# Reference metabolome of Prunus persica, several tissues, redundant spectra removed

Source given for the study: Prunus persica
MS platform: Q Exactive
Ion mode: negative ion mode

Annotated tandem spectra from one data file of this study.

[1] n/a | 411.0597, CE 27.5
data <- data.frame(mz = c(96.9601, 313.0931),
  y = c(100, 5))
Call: Ion formula probably C14H19O12S-.
Fragment ions: m/z 96.9601 HO4S- | m/z 313.0931 C14H17O8- (loss of H2O4S)

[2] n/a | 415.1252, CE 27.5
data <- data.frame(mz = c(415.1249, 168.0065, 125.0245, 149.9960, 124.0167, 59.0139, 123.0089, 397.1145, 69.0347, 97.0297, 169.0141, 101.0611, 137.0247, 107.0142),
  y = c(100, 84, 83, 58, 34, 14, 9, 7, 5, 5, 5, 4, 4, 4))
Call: Likely formula C18H24O11 ([M-H]-, ion C18H23O11-).
Fragment ions: m/z 59.0139 C2H3O2- | m/z 69.0347 C4H5O- | m/z 97.0297 C5H5O2- | m/z 101.0611 C5H9O2- | m/z 124.0167 C6H4O3-• | m/z 125.0245 C6H5O3- | m/z 137.0247 C7H5O3- | m/z 168.0065 C7H4O5-• | m/z 169.0141 C7H5O5- | m/z 397.1145 C18H21O10- (loss of H2O) | m/z 415.1249 C18H23O11- (precursor)

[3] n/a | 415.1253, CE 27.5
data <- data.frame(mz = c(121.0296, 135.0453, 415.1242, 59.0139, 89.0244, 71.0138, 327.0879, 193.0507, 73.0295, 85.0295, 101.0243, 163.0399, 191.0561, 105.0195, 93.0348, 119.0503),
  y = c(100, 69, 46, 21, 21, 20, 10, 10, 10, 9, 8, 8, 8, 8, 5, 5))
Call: Likely formula C18H24O11 ([M-H]-, ion C18H23O11-).
Fragment ions: m/z 59.0139 C2H3O2- | m/z 71.0138 C3H3O2- | m/z 73.0295 C3H5O2- | m/z 85.0295 C4H5O2- | m/z 89.0244 C3H5O3- | m/z 93.0348 C6H5O- | m/z 101.0243 C4H5O3- | m/z 105.0195 C3H5O4- | m/z 119.0503 C8H7O- | m/z 121.0296 C7H5O2- | m/z 135.0453 C8H7O2- | m/z 163.0399 C9H7O3- | m/z 191.0561 C7H11O6- | m/z 193.0507 C10H9O4- | m/z 415.1242 C18H23O11- (precursor)

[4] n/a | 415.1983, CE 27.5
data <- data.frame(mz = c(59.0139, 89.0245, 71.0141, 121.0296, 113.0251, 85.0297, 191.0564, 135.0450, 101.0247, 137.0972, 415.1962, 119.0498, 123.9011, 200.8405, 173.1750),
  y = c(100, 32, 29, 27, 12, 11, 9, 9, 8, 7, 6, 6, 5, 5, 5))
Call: Composition C20H31O9-; not identified further.
Fragment ions: m/z 59.0139 C2H3O2- | m/z 71.0141 C3H3O2- | m/z 85.0297 C4H5O2- | m/z 89.0245 C3H5O3- | m/z 101.0247 C4H5O3- | m/z 113.0251 C5H5O3- | m/z 119.0498 C8H7O- | m/z 121.0296 C7H5O2- | m/z 135.0450 C8H7O2- | m/z 137.0972 C9H13O- | m/z 191.0564 C7H11O6- | m/z 415.1962 C20H31O9- (precursor)

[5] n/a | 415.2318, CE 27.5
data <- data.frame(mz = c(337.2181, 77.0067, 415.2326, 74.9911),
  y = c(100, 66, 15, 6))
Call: Composition C25H35O3S-; not identified further.
Fragment ions: m/z 74.9911 C2H3OS- | m/z 77.0067 C2H5OS- | m/z 337.2181 C23H29O2- (loss of C2H6OS) | m/z 415.2326 C25H35O3S- (precursor)

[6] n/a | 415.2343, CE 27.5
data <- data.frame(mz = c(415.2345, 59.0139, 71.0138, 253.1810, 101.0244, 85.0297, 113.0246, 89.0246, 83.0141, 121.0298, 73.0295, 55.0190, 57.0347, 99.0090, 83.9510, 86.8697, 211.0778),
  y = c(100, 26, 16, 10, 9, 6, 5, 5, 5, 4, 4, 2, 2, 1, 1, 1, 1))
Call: Likely formula C21H36O8 ([M-H]-, ion C21H35O8-). Likely class: Prenol lipids.
Fragment ions: m/z 55.0190 C3H3O- | m/z 57.0347 C3H5O- | m/z 59.0139 C2H3O2- | m/z 71.0138 C3H3O2- | m/z 73.0295 C3H5O2- | m/z 83.0141 C4H3O2- | m/z 85.0297 C4H5O2- | m/z 89.0246 C3H5O3- | m/z 99.0090 C4H3O3- | m/z 101.0244 C4H5O3- | m/z 113.0246 C5H5O3- | m/z 121.0298 C7H5O2- | m/z 253.1810 C15H25O3- (loss of C6H10O5) | m/z 415.2345 C21H35O8- (precursor)

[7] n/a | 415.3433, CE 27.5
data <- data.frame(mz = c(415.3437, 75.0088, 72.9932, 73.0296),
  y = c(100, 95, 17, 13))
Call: Likely formula C24H48O5 ([M-H]-, ion C24H47O5-). Likely class: Fatty Acyls.
Ranked candidates for C24H48O5 [M-H]-: CCCCCCCCCCCCCCCCCCCC(O)CC(O)C(O)C(=O)O (in silico), p=0.09 | CCCCCCCCCCCCCCCCCCCCC(O)C(O)C(O)C(=O)O (in silico), p=0.04 | O=C(O)C(O)C(O)CCCCCCCCCCCCCCCCCCCCCO (in silico), p=0.04 | something else, p=0.83
Fragment ions: m/z 72.9932 C2HO3- | m/z 73.0296 C3H5O2- | m/z 75.0088 C2H3O3- | m/z 415.3437 C24H47O5- (precursor)

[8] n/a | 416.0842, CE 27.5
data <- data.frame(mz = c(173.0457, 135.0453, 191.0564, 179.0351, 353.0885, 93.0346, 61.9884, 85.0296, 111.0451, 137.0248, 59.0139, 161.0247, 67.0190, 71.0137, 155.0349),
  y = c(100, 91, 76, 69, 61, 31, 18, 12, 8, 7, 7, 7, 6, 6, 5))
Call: Composition C16H18NO12-; not identified further.
Fragment ions: m/z 59.0139 C2H3O2- | m/z 67.0190 C4H3O- | m/z 71.0137 C3H3O2- | m/z 85.0296 C4H5O2- | m/z 93.0346 C6H5O- | m/z 111.0451 C6H7O2- | m/z 135.0453 C8H7O2- | m/z 137.0248 C7H5O3- | m/z 155.0349 C7H7O4- | m/z 161.0247 C9H5O3- | m/z 173.0457 C7H9O5- | m/z 179.0351 C9H7O4- | m/z 191.0564 C7H11O6-

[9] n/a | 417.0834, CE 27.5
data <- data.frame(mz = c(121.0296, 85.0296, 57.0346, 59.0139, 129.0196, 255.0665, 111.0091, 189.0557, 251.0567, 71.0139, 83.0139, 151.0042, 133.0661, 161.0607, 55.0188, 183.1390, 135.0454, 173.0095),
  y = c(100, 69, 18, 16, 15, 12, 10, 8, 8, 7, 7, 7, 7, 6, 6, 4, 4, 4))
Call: Likely formula C20H18O10 ([M-H]-, ion C20H17O10-).
Fragment ions: m/z 55.0188 C3H3O- | m/z 57.0346 C3H5O- | m/z 59.0139 C2H3O2- | m/z 71.0139 C3H3O2- | m/z 83.0139 C4H3O2- | m/z 85.0296 C4H5O2- | m/z 111.0091 C5H3O3- | m/z 121.0296 C7H5O2- | m/z 129.0196 C5H5O4- | m/z 133.0661 C9H9O- | m/z 135.0454 C8H7O2- | m/z 161.0607 C10H9O2- | m/z 173.0095 C6H5O6- | m/z 189.0557 C11H9O3- | m/z 251.0567 C12H11O6- (loss of C8H6O4) | m/z 255.0665 C15H11O4- (loss of C5H6O6)

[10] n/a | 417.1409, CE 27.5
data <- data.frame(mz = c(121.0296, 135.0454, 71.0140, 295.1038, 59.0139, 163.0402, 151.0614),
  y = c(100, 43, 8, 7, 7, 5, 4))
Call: Likely formula C18H26O11 ([M-H]-, ion C18H25O11-).
Ranked candidates for C18H26O11 [M-H]-: O=C(OCC1OC(OCC(O)C(O)C(O)CO)C(O)C(O)C1O)c1ccccc1 (in silico), p=0.13 | something else, p=0.87
Fragment ions: m/z 59.0139 C2H3O2- | m/z 71.0140 C3H3O2- | m/z 121.0296 C7H5O2- | m/z 135.0454 C8H7O2- | m/z 151.0614 C5H11O5- | m/z 163.0402 C9H7O3- | m/z 295.1038 C11H19O9- (loss of C7H6O2)

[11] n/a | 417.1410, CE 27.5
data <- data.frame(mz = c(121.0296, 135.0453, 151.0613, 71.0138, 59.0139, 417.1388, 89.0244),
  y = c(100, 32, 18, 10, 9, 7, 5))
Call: Likely formula C18H26O11 ([M-H]-, ion C18H25O11-).
Ranked candidates for C18H26O11 [M-H]-: O=C(OCC1OC(OCC(O)C(O)C(O)CO)C(O)C(O)C1O)c1ccccc1 (in silico), p=0.13 | something else, p=0.87
Fragment ions: m/z 59.0139 C2H3O2- | m/z 71.0138 C3H3O2- | m/z 89.0244 C3H5O3- | m/z 121.0296 C7H5O2- | m/z 135.0453 C8H7O2- | m/z 151.0613 C5H11O5- | m/z 417.1388 C18H25O11- (precursor)

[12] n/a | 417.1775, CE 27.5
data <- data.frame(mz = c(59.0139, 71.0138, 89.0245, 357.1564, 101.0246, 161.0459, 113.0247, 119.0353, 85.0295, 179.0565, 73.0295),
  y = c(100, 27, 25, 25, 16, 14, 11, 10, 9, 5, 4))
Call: Composition C19H29O10-; not identified further.
Fragment ions: m/z 59.0139 C2H3O2- | m/z 71.0138 C3H3O2- | m/z 73.0295 C3H5O2- | m/z 85.0295 C4H5O2- | m/z 89.0245 C3H5O3- | m/z 101.0246 C4H5O3- | m/z 113.0247 C5H5O3- | m/z 119.0353 C4H7O4- | m/z 161.0459 C6H9O5- | m/z 179.0565 C6H11O6- | m/z 357.1564 C17H25O8- (loss of C2H4O2)

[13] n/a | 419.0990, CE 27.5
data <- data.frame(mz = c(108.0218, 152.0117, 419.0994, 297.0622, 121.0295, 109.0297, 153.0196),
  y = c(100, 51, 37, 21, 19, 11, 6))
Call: Likely formula C20H20O10 ([M-H]-, ion C20H19O10-).
Ranked candidates for C20H20O10 [M-H]-: O=C(OCC1OC(Oc2ccc(O)c(C(=O)O)c2)C(O)C(O)C1O)c1ccccc1, p=0.47 | something else, p=0.53
Fragment ions: m/z 108.0218 C6H4O2-• | m/z 109.0297 C6H5O2- | m/z 121.0295 C7H5O2- | m/z 152.0117 C7H4O4-• | m/z 153.0196 C7H5O4- | m/z 297.0622 C13H13O8- (loss of C7H6O2) | m/z 419.0994 C20H19O10- (precursor)

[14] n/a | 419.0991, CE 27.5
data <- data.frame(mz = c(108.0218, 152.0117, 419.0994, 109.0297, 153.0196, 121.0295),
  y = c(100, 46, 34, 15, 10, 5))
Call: Likely formula C20H20O10 ([M-H]-, ion C20H19O10-). Likely class: Organooxygen compounds.
Ranked candidates for C20H20O10 [M-H]-: O=C(OCC1OC(Oc2ccc(O)c(C(=O)O)c2)C(O)C(O)C1O)c1ccccc1, p=0.47 | something else, p=0.53
Fragment ions: m/z 108.0218 C6H4O2-• | m/z 109.0297 C6H5O2- | m/z 121.0295 C7H5O2- | m/z 152.0117 C7H4O4-• | m/z 153.0196 C7H5O4- | m/z 419.0994 C20H19O10- (precursor)

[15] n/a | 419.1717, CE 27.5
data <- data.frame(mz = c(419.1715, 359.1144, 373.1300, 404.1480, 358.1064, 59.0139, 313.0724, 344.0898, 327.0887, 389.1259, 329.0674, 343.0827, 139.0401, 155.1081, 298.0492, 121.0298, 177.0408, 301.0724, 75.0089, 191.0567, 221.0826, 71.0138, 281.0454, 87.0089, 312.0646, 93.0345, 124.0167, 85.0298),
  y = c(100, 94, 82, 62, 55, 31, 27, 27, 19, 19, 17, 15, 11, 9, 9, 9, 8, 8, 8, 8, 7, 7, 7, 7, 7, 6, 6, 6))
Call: Formula C22H28O8, ion [M-H]-. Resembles Lyoniresinol (COc1cc(C2c3c(cc(OC)c(O)c3OC)CC(CO)C2CO)cc(OC)c1O) but not peak for peak; possibly an isomer. (Lignans, neolignans and related compounds / Aryltetralin lignans).
Fragment ions: m/z 139.0401 C7H7O3- | m/z 221.0826 C12H13O4- (loss of C10H14O4) | m/z 301.0724 C16H13O6- (loss of C6H14O2) | m/z 344.0898 C18H16O7-• | m/z 358.1064 C19H18O7-• | m/z 359.1144 C19H19O7- (loss of C3H8O) | m/z 373.1300 C20H21O7- (loss of C2H6O) | m/z 389.1259 C20H21O8- (loss of C2H6) | m/z 404.1480 C21H24O8-• | m/z 419.1715 C22H27O8- (precursor)

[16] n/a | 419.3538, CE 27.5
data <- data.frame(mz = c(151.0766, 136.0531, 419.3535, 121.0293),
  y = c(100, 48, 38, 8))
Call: Likely formula C27H48O3 ([M-H]-, ion C27H47O3-). Likely class: Prenol lipids.
Ranked candidates for C27H48O3 [M-H]-: Cc1cc(O)cc(CCC(C)(O)CCCC(C)CCCC(C)CCCC(C)C)c1O, p=0.35 | Cc1cc(CCC(C)(O)CCCC(C)CCCC(C)CCCC(C)C)cc(O)c1O, p=0.05 | Cc1cc(O)c(CCC(C)(O)CCCC(C)CCCC(C)CCCC(C)C)cc1O (in silico), p=0.03 | something else, p=0.57
Fragment ions: m/z 121.0293 C7H5O2- | m/z 136.0531 C8H8O2-• | m/z 151.0766 C9H11O2- | m/z 419.3535 C27H47O3- (precursor)

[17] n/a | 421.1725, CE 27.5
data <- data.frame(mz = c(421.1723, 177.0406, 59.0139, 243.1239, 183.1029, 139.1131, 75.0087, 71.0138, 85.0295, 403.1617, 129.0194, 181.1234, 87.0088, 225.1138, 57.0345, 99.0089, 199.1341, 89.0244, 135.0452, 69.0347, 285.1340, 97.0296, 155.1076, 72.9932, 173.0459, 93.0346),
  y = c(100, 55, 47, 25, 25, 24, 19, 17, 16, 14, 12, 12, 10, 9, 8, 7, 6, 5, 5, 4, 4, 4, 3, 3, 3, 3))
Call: Likely formula C18H30O11 ([M-H]-, ion C18H29O11-).
Fragment ions: m/z 57.0345 C3H5O- | m/z 59.0139 C2H3O2- | m/z 69.0347 C4H5O- | m/z 71.0138 C3H3O2- | m/z 72.9932 C2HO3- | m/z 75.0087 C2H3O3- | m/z 85.0295 C4H5O2- | m/z 87.0088 C3H3O3- | m/z 89.0244 C3H5O3- | m/z 93.0346 C6H5O- | m/z 97.0296 C5H5O2- | m/z 99.0089 C4H3O3- | m/z 129.0194 C5H5O4- | m/z 135.0452 C8H7O2- | m/z 139.1131 C9H15O- | m/z 155.1076 C9H15O2- | m/z 173.0459 C7H9O5- | m/z 177.0406 C6H9O6- | m/z 181.1234 C11H17O2- | m/z 183.1029 C10H15O3- | m/z 199.1341 C11H19O3- | m/z 225.1138 C12H17O4- (loss of C6H12O7) | m/z 243.1239 C12H19O5- (loss of C6H10O6) | m/z 285.1340 C14H21O6- (loss of C4H8O5) | m/z 403.1617 C18H27O10- (loss of H2O) | m/z 421.1723 C18H29O11- (precursor)

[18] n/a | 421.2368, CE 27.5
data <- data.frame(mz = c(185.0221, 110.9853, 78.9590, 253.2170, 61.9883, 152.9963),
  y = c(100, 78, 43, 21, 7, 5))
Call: Likely formula C20H39O7P ([M-H]-, ion C20H38O7P-). Likely class: Glycerophospholipids.
Ranked candidates for C20H39O7P [M-H]-: CCCCCCC=CCCCCCCCC(=O)OCC(O)COP(=O)(O)OC (in silico), p=0.17 | something else, p=0.83
Fragment ions: m/z 78.9590 O3P- | m/z 110.9853 CH4O4P- | m/z 152.9963 C3H6O5P- | m/z 185.0221 C4H10O6P- | m/z 253.2170 C16H29O2- (loss of C4H9O5P)

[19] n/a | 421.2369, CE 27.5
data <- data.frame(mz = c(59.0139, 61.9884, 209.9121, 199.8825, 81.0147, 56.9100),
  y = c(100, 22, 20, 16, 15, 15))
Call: Unknown.

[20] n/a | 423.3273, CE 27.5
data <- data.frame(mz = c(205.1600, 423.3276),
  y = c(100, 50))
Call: Likely formula C29H44O2 ([M-H]-, ion C29H43O2-). Likely class: Benzene and substituted derivatives.
Ranked candidates for C29H44O2 [M-H]-: CC(C)(C)c1cc(Cc2cc(C(C)(C)C)cc(C(C)(C)C)c2O)c(O)c(C(C)(C)C)c1, p=0.14 | Antioxidant 702, CC(C)(C)c1cc(Cc2cc(C(C)(C)C)c(O)c(C(C)(C)C)c2)cc(C(C)(C)C)c1O, p=0.07 | CC(C)(C)CC(C)(C)c1ccc(O)c(Cc2cc(C(C)(C)CC(C)(C)C)ccc2O)c1, p=0.06 | CC(C)CCCCCc1ccc(O)c(Cc2cc(CCCCCC(C)C)ccc2O)c1, p=0.04 | something else, p=0.69
Fragment ions: m/z 205.1600 C14H21O- | m/z 423.3276 C29H43O2- (precursor)

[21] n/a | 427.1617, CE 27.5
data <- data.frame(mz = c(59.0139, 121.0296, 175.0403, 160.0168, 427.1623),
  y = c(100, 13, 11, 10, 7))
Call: Composition C20H27O10-; not identified further.
Fragment ions: m/z 59.0139 C2H3O2- | m/z 121.0296 C7H5O2- | m/z 175.0403 C10H7O3- | m/z 427.1623 C20H27O10- (precursor)

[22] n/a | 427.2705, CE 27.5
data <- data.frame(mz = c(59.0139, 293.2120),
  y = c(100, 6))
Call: Composition C23H39O7-; not identified further.
Fragment ions: m/z 59.0139 C2H3O2- | m/z 293.2120 C18H29O3- (loss of C5H10O4)
